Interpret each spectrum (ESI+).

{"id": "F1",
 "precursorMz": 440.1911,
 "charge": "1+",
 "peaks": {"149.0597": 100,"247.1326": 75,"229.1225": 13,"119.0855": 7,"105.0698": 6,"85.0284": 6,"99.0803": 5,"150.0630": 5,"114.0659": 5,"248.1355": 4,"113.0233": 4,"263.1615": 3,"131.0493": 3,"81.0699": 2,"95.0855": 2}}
Ion C21H30NO9+, likely [M+NH4]+ of C21H26O9; structure open. Retention time: 4.1 min.
Assigned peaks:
  247.1326 C15H19O3+
  229.1225 C15H17O2+
  149.0597 C9H9O2+
  119.0855 C9H11+
  105.0698 C8H9+
  99.0803 C6H11O+
  85.0284 C4H5O2+

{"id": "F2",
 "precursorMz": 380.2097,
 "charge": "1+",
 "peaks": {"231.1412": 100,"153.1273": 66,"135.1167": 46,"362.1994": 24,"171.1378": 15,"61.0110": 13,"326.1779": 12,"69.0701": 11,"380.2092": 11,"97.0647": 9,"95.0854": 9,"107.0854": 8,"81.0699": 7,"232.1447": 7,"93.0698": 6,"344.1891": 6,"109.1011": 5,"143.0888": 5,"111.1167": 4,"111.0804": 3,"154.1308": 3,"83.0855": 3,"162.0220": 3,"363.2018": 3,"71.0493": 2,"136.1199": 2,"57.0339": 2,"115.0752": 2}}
Ion formula probably C17H34NO6S+. Retention time: 4.1 min.
Assigned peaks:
  380.2092 precursor
  362.1994 C17H32NO5S+ (loss of H2O)
  344.1891 C17H30NO4S+ (loss of 2 H2O)
  326.1779 C17H28NO3S+ (loss of 3 H2O)
  231.1412 C12H23O2S+
  171.1378 C10H19O2+
  153.1273 C10H17O+
  143.0888 C8H15S+
  135.1167 C10H15+
  111.1167 C8H15+
  109.1011 C8H13+
  107.0854 C8H11+
  97.0647 C6H9O+
  95.0854 C7H11+
  93.0698 C7H9+
  81.0699 C6H9+
  69.0701 C5H9+
  61.0110 C2H5S+

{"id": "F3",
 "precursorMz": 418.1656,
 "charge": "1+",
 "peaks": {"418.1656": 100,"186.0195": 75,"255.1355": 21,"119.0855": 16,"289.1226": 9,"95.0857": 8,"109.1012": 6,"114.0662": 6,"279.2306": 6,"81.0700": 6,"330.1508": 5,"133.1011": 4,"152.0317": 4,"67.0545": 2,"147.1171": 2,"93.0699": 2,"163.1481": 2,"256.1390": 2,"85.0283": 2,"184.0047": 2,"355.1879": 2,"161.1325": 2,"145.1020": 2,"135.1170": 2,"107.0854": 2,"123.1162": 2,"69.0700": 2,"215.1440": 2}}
Ion C20H29NNaO5S+, likely [M+Na]+ of C20H29NO5S; structure open. Class: Carboxylic acids and derivatives. Retention time: 4.4 min.
Assigned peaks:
  418.1656 precursor
  289.1226 C15H22NaO2S+
  255.1355 C15H20NaO2+
  186.0195 C5H9NNaO3S+
  152.0317 C5H7NNaO3+
  133.1011 C10H13+
  119.0855 C9H11+
  109.1012 C8H13+
  95.0857 C7H11+
  81.0700 C6H9+

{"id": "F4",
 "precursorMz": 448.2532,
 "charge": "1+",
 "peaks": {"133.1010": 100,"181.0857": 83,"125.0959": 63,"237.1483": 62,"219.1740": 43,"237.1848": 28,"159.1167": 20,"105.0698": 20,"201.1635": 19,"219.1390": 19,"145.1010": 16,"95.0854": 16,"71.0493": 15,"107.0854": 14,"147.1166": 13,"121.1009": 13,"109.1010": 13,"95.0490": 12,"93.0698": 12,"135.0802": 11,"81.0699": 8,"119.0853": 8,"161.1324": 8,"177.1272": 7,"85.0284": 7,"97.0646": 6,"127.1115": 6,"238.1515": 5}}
Ion C21H38NO9+, likely [M+NH4]+ of C21H34O9; structure open. Retention time: 4.0 min.
Assigned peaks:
  237.1848 C15H25O2+
  237.1483 C14H21O3+
  219.1740 C15H23O+
  201.1635 C15H21+
  181.0857 C10H13O3+
  177.1272 C12H17O+
  161.1324 C12H17+
  159.1167 C12H15+
  147.1166 C11H15+
  145.1010 C11H13+
  135.0802 C9H11O+
  133.1010 C10H13+
  127.1115 C8H15O+
  125.0959 C8H13O+
  121.1009 C9H13+
  119.0853 C9H11+
  109.1010 C8H13+
  107.0854 C8H11+
  105.0698 C8H9+
  97.0646 C6H9O+
  95.0854 C7H11+
  95.0490 C6H7O+
  93.0698 C7H9+
  85.0284 C4H5O2+
  81.0699 C6H9+
  71.0493 C4H7O+

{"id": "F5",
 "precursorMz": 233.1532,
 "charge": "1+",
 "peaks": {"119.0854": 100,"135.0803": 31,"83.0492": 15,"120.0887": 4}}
Ion formula C15H21O2+; adduct and structure open. Retention time: 4.3 min.
Assigned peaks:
  135.0803 C9H11O+ (loss of C6H10O)
  119.0854 C9H11+
  83.0492 C5H7O+

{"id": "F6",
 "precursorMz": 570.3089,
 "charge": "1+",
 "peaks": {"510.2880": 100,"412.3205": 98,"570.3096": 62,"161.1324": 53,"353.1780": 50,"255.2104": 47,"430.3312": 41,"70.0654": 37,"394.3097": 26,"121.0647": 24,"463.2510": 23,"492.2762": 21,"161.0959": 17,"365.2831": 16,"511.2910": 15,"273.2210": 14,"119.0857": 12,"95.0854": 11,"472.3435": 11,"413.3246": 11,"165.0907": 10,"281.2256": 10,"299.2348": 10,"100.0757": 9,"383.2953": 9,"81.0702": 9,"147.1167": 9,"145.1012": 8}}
Ion C29H48NO8S+, likely [M+H]+ of C29H47NO8S; structure open. Class: Steroids and steroid derivatives. Retention time: 4.0 min.
Assigned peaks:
  570.3096 precursor
  510.2880 C27H44NO6S+ (loss of C2H4O2)
  492.2762 C27H42NO5S+ (loss of C2H6O3)
  472.3435 C29H46NO4+ (loss of H2O4S)
  463.2510 C26H39O5S+
  430.3312 C27H44NO3+
  412.3205 C27H42NO2+
  394.3097 C27H40NO+
  383.2953 C26H39O2+
  365.2831 C26H37O+
  353.1780 C19H29O4S+
  281.2256 C21H29+
  273.2210 C19H29O+
  255.2104 C19H27+
  165.0907 C10H13O2+
  161.1324 C12H17+
  161.0959 C11H13O+
  147.1167 C11H15+
  145.1012 C11H13+
  121.0647 C8H9O+
  119.0857 C9H11+
  100.0757 C5H10NO+
  95.0854 C7H11+
  81.0702 C6H9+
  70.0654 C4H8N+

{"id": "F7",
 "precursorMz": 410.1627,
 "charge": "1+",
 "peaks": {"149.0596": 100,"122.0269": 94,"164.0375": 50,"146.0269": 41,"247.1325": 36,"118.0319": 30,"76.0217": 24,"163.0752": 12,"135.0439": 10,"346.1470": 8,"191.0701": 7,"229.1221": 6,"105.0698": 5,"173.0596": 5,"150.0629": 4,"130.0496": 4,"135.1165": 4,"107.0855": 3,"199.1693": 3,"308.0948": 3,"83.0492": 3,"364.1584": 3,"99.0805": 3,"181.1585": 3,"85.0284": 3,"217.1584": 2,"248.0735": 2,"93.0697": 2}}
Ion C20H28NO6S+, likely [M+H]+ of C20H27NO6S; structure open. Retention time: 4.1 min.
Assigned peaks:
  346.1470 C19H24NO3S+ (loss of CH2O2 + H2O)
  247.1325 C15H19O3+
  229.1221 C15H17O2+
  191.0701 C11H11O3+
  173.0596 C11H9O2+
  164.0375 C5H10NO3S+
  163.0752 C10H11O2+
  149.0596 C9H9O2+
  146.0269 C5H8NO2S+
  135.0439 C8H7O2+
  122.0269 C3H8NO2S+
  118.0319 C4H8NOS+
  105.0698 C8H9+
  76.0217 C2H6NS+

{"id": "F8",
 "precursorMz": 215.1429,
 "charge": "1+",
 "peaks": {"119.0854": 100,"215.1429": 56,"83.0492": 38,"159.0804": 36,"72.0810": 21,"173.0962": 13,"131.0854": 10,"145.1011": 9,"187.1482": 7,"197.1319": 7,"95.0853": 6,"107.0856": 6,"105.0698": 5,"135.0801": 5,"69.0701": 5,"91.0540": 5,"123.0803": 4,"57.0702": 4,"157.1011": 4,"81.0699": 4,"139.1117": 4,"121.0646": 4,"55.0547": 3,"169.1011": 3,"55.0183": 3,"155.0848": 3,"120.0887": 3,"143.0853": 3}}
Ion formula C15H19O+; adduct and structure open. Retention time: 4.3 min.
Assigned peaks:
  215.1429 precursor
  197.1319 C15H17+ (loss of H2O)
  187.1482 C14H19+ (loss of CO)
  173.0962 C12H13O+ (loss of C3H6)
  159.0804 C11H11O+ (loss of C4H8)
  145.1011 C11H13+ (loss of C4H6O)
  135.0801 C9H11O+ (loss of C6H8)
  131.0854 C10H11+ (loss of C5H8O)
  123.0803 C8H11O+ (loss of C7H8)
  119.0854 C9H11+ (loss of C6H8O)
  107.0856 C8H11+
  105.0698 C8H9+
  95.0853 C7H11+
  91.0540 C7H7+
  83.0492 C5H7O+
  69.0701 C5H9+

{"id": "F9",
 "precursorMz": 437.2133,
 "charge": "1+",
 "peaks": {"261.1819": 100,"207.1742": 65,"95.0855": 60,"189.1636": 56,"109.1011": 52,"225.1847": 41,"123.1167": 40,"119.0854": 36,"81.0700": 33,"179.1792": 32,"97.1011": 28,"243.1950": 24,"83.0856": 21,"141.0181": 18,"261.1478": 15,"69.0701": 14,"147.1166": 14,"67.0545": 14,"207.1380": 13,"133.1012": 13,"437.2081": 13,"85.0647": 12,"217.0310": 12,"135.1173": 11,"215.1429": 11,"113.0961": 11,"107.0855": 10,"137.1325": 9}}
Ion C21H34NaO8+, likely [M+Na]+ of C21H34O8; structure open. Retention time: 4.2 min.
Assigned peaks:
  261.1819 C15H26NaO2+
  261.1478 C16H21O3+
  243.1950 C14H27O3+
  225.1847 C14H25O2+
  217.0310 C6H10NaO7+
  215.1429 C15H19O+
  207.1742 C14H23O+
  207.1380 C13H19O2+
  189.1636 C14H21+
  179.1792 C13H23+
  147.1166 C11H15+
  141.0181 C6H5O4+
  137.1325 C10H17+
  135.1173 C10H15+
  133.1012 C10H13+
  123.1167 C9H15+
  119.0854 C9H11+
  113.0961 C7H13O+
  109.1011 C8H13+
  107.0855 C8H11+
  97.1011 C7H13+
  95.0855 C7H11+
  85.0647 C5H9O+
  83.0856 C6H11+
  81.0700 C6H9+
  69.0701 C5H9+
  67.0545 C5H7+

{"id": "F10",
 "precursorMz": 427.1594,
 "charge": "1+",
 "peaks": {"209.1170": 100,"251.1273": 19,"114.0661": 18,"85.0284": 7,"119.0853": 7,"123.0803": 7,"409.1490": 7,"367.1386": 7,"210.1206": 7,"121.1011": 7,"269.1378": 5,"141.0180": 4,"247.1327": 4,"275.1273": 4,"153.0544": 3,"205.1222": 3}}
Ion formula C20H27O10+; adduct and structure open. Retention time: 4.5 min.
Assigned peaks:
  409.1490 C20H25O9+ (loss of H2O)
  367.1386 C18H23O8+ (loss of C2H4O2)
  269.1378 C14H21O5+
  251.1273 C14H19O4+
  247.1327 C15H19O3+
  209.1170 C12H17O3+
  141.0180 C6H5O4+
  123.0803 C8H11O+
  121.1011 C9H13+
  119.0853 C9H11+
  85.0284 C4H5O2+

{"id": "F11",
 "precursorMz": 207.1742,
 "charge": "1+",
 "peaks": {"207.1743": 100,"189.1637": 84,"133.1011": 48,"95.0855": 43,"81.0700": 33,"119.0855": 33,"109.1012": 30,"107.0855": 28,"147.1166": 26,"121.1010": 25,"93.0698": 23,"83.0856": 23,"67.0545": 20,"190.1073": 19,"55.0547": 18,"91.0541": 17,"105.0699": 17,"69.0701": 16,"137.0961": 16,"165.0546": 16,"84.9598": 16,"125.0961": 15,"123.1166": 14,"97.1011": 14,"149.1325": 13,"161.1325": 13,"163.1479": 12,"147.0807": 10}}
Level 3: related to the [M+H]+ ion of b-Caryophyllene oxide, C=C1CCC2OC2(C)CCC2C1CC2(C)C, with -CH2 (-14.0157 Da). That gives C14H22O ([M+H]+). Reads as one CH2 fewer (demethylated form or lower homolog). The formula is firmer than the structure. Co-elutes with F9, which gives this ion as a fragment: possibly formed in the source. Retention time: 4.2 min.
Assigned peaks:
  207.1743 precursor
  189.1637 C14H21+ (loss of H2O)
  163.1479 C12H19+ (loss of C2H4O)
  161.1325 C12H17+ (loss of C2H6O)
  149.1325 C11H17+ (loss of C3H6O)
  147.1166 C11H15+ (loss of C3H8O)
  137.0961 C9H13O+ (loss of C5H10)
  133.1011 C10H13+ (loss of C4H10O)
  125.0961 C8H13O+ (loss of C6H10)
  123.1166 C9H15+ (loss of C5H8O)
  121.1010 C9H13+ (loss of C5H10O)
  119.0855 C9H11+ (loss of C5H12O)
  109.1012 C8H13+ (loss of C6H10O)
  107.0855 C8H11+
  105.0699 C8H9+
  97.1011 C7H13+
  95.0855 C7H11+
  93.0698 C7H9+
  91.0541 C7H7+
  83.0856 C6H11+
  81.0700 C6H9+
  69.0701 C5H9+
  67.0545 C5H7+
  55.0547 C4H7+

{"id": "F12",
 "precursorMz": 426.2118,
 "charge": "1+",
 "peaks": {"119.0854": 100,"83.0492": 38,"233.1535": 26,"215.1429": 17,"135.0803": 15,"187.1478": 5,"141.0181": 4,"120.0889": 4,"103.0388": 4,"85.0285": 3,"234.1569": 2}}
Ion C21H32NO8+, likely [M+NH4]+ of C21H28O8; structure open. Retention time: 4.3 min.
Assigned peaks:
  233.1535 C15H21O2+
  215.1429 C15H19O+
  187.1478 C14H19+
  141.0181 C6H5O4+
  135.0803 C9H11O+
  119.0854 C9H11+
  83.0492 C5H7O+

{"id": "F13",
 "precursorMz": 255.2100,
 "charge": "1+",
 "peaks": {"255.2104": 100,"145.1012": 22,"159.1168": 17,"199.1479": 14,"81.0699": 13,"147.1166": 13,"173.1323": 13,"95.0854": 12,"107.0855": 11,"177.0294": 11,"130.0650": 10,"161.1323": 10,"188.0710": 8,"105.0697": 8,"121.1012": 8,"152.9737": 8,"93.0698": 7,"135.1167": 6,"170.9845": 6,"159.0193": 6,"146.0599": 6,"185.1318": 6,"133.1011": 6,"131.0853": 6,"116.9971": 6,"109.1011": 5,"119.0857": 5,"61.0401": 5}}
Ion formula C19H27+; adduct and structure open. Class: Steroids and steroid derivatives. Retention time: 4.5 min.
Assigned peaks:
  255.2104 precursor
  199.1479 C15H19+ (loss of C4H8)
  185.1318 C14H17+ (loss of C5H10)
  173.1323 C13H17+ (loss of C6H10)
  161.1323 C12H17+ (loss of C7H10)
  159.1168 C12H15+ (loss of C7H12)
  147.1166 C11H15+
  145.1012 C11H13+
  135.1167 C10H15+
  133.1011 C10H13+
  131.0853 C10H11+
  121.1012 C9H13+
  119.0857 C9H11+
  109.1011 C8H13+
  107.0855 C8H11+
  105.0697 C8H9+
  95.0854 C7H11+
  93.0698 C7H9+
  81.0699 C6H9+

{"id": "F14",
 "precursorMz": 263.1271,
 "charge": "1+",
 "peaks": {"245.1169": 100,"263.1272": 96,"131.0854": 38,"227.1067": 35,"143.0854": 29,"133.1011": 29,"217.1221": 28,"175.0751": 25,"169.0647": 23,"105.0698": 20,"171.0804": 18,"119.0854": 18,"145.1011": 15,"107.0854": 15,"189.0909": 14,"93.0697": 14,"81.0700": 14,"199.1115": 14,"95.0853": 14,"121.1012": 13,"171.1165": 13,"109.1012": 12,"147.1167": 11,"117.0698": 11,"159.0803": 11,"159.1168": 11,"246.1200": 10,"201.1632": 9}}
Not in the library, but it fragments like parthenolide (C=C1C(=O)OC2C1CCC(C)=CCCC1(C)OC21) offset by +13.9793 = +O -H2. So [M+H]+ of C15H18O4. Treat the relationship as a lead only. Retention time: 3.9 min.
Assigned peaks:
  263.1272 precursor
  245.1169 C15H17O3+ (loss of H2O)
  227.1067 C15H15O2+ (loss of 2 H2O)
  217.1221 C14H17O2+ (loss of CH2O2)
  199.1115 C14H15O+ (loss of CH2O2 + H2O)
  189.0909 C12H13O2+ (loss of C3H6O2)
  175.0751 C11H11O2+ (loss of C4H8O2)
  171.1165 C13H15+ (loss of C2H4O4)
  171.0804 C12H11O+ (loss of C3H8O3)
  159.1168 C12H15+
  159.0803 C11H11O+
  147.1167 C11H15+
  145.1011 C11H13+
  143.0854 C11H11+
  133.1011 C10H13+
  131.0854 C10H11+
  121.1012 C9H13+
  119.0854 C9H11+
  117.0698 C9H9+
  109.1012 C8H13+
  107.0854 C8H11+
  105.0698 C8H9+
  95.0853 C7H11+
  93.0697 C7H9+
  81.0700 C6H9+

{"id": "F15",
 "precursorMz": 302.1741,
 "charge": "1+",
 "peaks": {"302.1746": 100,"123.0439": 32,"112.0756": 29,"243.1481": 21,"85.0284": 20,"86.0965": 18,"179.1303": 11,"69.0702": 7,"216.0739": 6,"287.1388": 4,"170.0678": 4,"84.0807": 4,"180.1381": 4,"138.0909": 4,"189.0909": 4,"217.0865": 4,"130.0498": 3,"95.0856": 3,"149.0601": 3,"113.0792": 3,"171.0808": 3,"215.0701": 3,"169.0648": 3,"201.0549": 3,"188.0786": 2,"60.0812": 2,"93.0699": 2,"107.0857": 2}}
Ion C18H24NO3+, likely [M+H]+ of C18H23NO3; structure open. Retention time: 4.6 min.
Assigned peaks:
  302.1746 precursor
  217.0865 C13H13O3+ (loss of C5H11N)
  215.0701 C13H11O3+ (loss of C5H13N)
  201.0549 C12H9O3+
  189.0909 C12H13O2+
  180.1381 C11H18NO+
  179.1303 C11H17NO+•
  171.0808 C12H11O+
  169.0648 C12H9O+
  149.0601 C9H9O2+
  138.0909 C8H12NO+
  130.0498 C5H8NO3+
  123.0439 C7H7O2+
  112.0756 C6H10NO+
  107.0857 C8H11+
  95.0856 C7H11+
  93.0699 C7H9+
  86.0965 C5H12N+
  85.0284 C4H5O2+
  84.0807 C5H10N+
  69.0702 C5H9+
  60.0812 C3H10N+
Chance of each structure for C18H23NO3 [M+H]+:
  O=C(C=CC=CCCc1ccc(O)c(O)c1)N1CCCCC1 (in silico): 18%
  not listed: 82%

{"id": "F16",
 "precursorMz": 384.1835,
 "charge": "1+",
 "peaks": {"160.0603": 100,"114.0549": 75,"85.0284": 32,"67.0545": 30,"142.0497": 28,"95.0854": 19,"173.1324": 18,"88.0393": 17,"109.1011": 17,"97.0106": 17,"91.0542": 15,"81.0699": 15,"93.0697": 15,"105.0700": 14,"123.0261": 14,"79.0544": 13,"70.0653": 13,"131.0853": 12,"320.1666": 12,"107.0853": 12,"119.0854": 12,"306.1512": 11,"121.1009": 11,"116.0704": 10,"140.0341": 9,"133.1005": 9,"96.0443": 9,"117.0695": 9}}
Ion formula probably C19H30NO5S+. Another ion of the same compound would help confirm this. Retention time: 4.1 min.
Assigned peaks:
  320.1666 C18H26NO2S+ (loss of CH2O2 + H2O)
  306.1512 C17H24NO2S+ (loss of C2H6O3)
  173.1324 C13H17+
  160.0603 C6H10NO4+
  142.0497 C6H8NO3+
  140.0341 C6H6NO3+
  133.1005 C10H13+
  131.0853 C10H11+
  123.0261 C7H7S+
  121.1009 C9H13+
  119.0854 C9H11+
  117.0695 C9H9+
  116.0704 C5H10NO2+
  114.0549 C5H8NO2+
  109.1011 C8H13+
  107.0853 C8H11+
  105.0700 C8H9+
  97.0106 C5H5S+
  96.0443 C5H6NO+
  95.0854 C7H11+
  93.0697 C7H9+
  91.0542 C7H7+
  88.0393 C3H6NO2+
  85.0284 C4H5O2+
  81.0699 C6H9+
  79.0544 C6H7+
  70.0653 C4H8N+
  67.0545 C5H7+

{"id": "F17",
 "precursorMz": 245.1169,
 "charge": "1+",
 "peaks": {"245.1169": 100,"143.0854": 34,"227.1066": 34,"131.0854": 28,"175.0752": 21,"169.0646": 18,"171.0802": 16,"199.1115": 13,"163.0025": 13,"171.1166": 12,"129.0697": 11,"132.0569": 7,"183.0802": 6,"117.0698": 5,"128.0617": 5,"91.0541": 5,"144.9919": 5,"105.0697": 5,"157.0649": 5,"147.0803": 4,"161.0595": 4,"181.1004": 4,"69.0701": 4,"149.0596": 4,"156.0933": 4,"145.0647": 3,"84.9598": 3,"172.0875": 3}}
Ion formula C15H17O3+; adduct and structure open. May be an in-source fragment of F14. Retention time: 3.9 min.
Assigned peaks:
  245.1169 precursor
  227.1066 C15H15O2+ (loss of H2O)
  199.1115 C14H15O+ (loss of CH2O2)
  183.0802 C13H11O+ (loss of C2H6O2)
  181.1004 C14H13+ (loss of CH2O2 + H2O)
  175.0752 C11H11O2+ (loss of C4H6O)
  171.1166 C13H15+ (loss of C2H2O3)
  171.0802 C12H11O+ (loss of C3H6O2)
  169.0646 C12H9O+ (loss of C3H8O2)
  161.0595 C10H9O2+ (loss of C5H8O)
  157.0649 C11H9O+ (loss of C4H8O2)
  156.0933 C12H12+•
  149.0596 C9H9O2+ (loss of C6H8O)
  147.0803 C10H11O+ (loss of C5H6O2)
  145.0647 C10H9O+
  143.0854 C11H11+
  132.0569 C9H8O+•
  131.0854 C10H11+
  129.0697 C10H9+
  128.0617 C10H8+•
  117.0698 C9H9+
  105.0697 C8H9+
  91.0541 C7H7+
  69.0701 C5H9+

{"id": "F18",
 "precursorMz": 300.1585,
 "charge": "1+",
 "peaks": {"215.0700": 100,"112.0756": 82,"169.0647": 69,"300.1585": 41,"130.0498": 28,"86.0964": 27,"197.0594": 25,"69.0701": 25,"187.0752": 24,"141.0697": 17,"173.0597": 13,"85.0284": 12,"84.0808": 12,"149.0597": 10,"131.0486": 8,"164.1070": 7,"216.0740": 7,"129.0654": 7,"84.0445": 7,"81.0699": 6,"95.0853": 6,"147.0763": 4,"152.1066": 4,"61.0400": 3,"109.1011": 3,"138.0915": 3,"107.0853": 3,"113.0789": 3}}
Ion C18H22NO3+, likely [M+H]+ of C18H21NO3; structure open. Retention time: 4.3 min.
Assigned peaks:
  300.1585 precursor
  215.0700 C13H11O3+ (loss of C5H11N)
  197.0594 C13H9O2+
  187.0752 C12H11O2+
  173.0597 C11H9O2+
  169.0647 C12H9O+
  164.1070 C10H14NO+
  149.0597 C9H9O2+
  141.0697 C11H9+
  131.0486 C9H7O+
  130.0498 C5H8NO3+
  112.0756 C6H10NO+
  95.0853 C7H11+
  86.0964 C5H12N+
  85.0284 C4H5O2+
  84.0808 C5H10N+
  84.0445 C4H6NO+
  81.0699 C6H9+
  69.0701 C5H9+
Chance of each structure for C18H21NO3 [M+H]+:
  O=C(C=CC=CC=Cc1ccc(O)c(O)c1)N1CCCCC1: 44%
  O=C(CC=CC=Cc1ccc2c(c1)OCO2)N1CCCCC1: 3%
  not listed: 53%

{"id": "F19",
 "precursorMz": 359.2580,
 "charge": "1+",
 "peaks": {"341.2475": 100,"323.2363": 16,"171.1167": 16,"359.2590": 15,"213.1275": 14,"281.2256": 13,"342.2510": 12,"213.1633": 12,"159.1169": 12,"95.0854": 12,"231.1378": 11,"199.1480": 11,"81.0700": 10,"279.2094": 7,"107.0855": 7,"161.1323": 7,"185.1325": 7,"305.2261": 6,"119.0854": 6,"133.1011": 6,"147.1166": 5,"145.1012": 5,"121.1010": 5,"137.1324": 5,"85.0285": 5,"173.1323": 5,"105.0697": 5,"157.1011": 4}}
Ion formula C23H35O3+; adduct and structure open. Class: Steroids and steroid derivatives. Retention time: 4.6 min.
Assigned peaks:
  359.2590 precursor
  341.2475 C23H33O2+ (loss of H2O)
  323.2363 C23H31O+ (loss of 2 H2O)
  305.2261 C23H29+ (loss of 3 H2O)
  281.2256 C21H29+ (loss of C2H6O3)
  279.2094 C21H27+ (loss of C2H8O3)
  231.1378 C15H19O2+
  213.1633 C16H21+
  213.1275 C15H17O+
  199.1480 C15H19+
  185.1325 C14H17+
  173.1323 C13H17+
  171.1167 C13H15+
  161.1323 C12H17+
  159.1169 C12H15+
  157.1011 C12H13+
  147.1166 C11H15+
  145.1012 C11H13+
  137.1324 C10H17+
  133.1011 C10H13+
  121.1010 C9H13+
  119.0854 C9H11+
  107.0855 C8H11+
  105.0697 C8H9+
  95.0854 C7H11+
  85.0285 C4H5O2+
  81.0700 C6H9+

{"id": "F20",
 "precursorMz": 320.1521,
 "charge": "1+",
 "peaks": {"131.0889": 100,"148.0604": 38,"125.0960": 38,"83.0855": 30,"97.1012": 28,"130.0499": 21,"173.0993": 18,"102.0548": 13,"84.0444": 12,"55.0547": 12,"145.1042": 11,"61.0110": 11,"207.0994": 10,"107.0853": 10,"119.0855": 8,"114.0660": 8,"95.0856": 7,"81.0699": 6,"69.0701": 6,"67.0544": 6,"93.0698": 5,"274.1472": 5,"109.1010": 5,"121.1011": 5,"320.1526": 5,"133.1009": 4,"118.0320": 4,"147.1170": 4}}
Ion formula probably C14H26NO5S+. Retention time: 4.2 min.
Assigned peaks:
  320.1526 precursor
  274.1472 C13H24NO3S+ (loss of CH2O2)
  173.0993 C9H17OS+
  148.0604 C5H10NO4+
  145.1042 C8H17S+
  133.1009 C10H13+
  131.0889 C7H15S+
  130.0499 C5H8NO3+
  125.0960 C8H13O+
  121.1011 C9H13+
  119.0855 C9H11+
  118.0320 C4H8NOS+
  109.1010 C8H13+
  107.0853 C8H11+
  102.0548 C4H8NO2+
  97.1012 C7H13+
  95.0856 C7H11+
  93.0698 C7H9+
  84.0444 C4H6NO+
  83.0855 C6H11+
  81.0699 C6H9+
  69.0701 C5H9+
  67.0544 C5H7+
  61.0110 C2H5S+
  55.0547 C4H7+
Chance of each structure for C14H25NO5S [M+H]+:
  CCCCCC(CC(=O)NC(CCC(=O)O)C(=O)O)SC (in silico): 7%
  CCCCCC1OC(O)CC1SCC(NC(C)=O)C(=O)O: 3%
  not listed: 90%

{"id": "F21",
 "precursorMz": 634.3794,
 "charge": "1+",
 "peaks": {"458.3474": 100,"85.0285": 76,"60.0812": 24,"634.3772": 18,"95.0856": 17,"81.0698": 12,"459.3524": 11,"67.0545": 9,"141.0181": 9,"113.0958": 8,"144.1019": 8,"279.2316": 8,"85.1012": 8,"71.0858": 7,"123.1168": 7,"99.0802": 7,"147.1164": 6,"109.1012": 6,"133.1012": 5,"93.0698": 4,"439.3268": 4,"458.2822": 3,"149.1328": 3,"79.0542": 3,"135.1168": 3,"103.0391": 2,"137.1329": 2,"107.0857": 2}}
Ion C31H56NO12+, likely [M+H]+ of C31H55NO12; structure open. Class: Fatty Acyls. Retention time: 4.2 min.
Assigned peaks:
  634.3772 precursor
  458.3474 C25H48NO6+
  439.3268 C22H47O8+
  279.2316 C18H31O2+
  147.1164 C11H15+
  144.1019 C7H14NO2+
  141.0181 C6H5O4+
  133.1012 C10H13+
  123.1168 C9H15+
  113.0958 C7H13O+
  109.1012 C8H13+
  99.0802 C6H11O+
  95.0856 C7H11+
  93.0698 C7H9+
  85.1012 C6H13+
  85.0285 C4H5O2+
  81.0698 C6H9+
  71.0858 C5H11+
  67.0545 C5H7+
  60.0812 C3H10N+

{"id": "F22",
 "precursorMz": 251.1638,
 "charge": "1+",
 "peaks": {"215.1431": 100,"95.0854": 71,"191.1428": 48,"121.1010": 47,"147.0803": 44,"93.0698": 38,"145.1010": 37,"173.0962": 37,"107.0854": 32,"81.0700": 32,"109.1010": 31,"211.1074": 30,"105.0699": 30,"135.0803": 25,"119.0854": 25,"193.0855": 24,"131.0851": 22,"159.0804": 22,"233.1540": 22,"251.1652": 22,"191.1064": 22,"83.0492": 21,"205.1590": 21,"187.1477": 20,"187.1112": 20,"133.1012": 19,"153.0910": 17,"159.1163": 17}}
Ion C15H23O3+, likely [M+H]+ of C15H22O3; structure open. Retention time: 4.0 min.
Assigned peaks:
  251.1652 precursor
  233.1540 C15H21O2+ (loss of H2O)
  215.1431 C15H19O+ (loss of 2 H2O)
  205.1590 C14H21O+ (loss of CH2O2)
  193.0855 C11H13O3+ (loss of C4H10)
  191.1428 C13H19O+ (loss of C2H4O2)
  191.1064 C12H15O2+ (loss of C3H8O)
  187.1477 C14H19+ (loss of CH2O2 + H2O)
  187.1112 C13H15O+ (loss of C2H8O2)
  173.0962 C12H13O+ (loss of C3H10O2)
  159.1163 C12H15+ (loss of C3H8O3)
  153.0910 C9H13O2+ (loss of C6H10O)
  147.0803 C10H11O+
  145.1010 C11H13+
  135.0803 C9H11O+
  133.1012 C10H13+
  131.0851 C10H11+
  121.1010 C9H13+
  119.0854 C9H11+
  109.1010 C8H13+
  107.0854 C8H11+
  105.0699 C8H9+
  95.0854 C7H11+
  93.0698 C7H9+
  83.0492 C5H7O+
  81.0700 C6H9+

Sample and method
Sample origin: Homo sapiens
Instrument: Q Exactive
Clinical group: type 1 diabetes, overweight
Method: C18 RP-UHPLC, positive mode, Q Exactive
Material: urine
Project: IIN - Seed Urine Data
Repository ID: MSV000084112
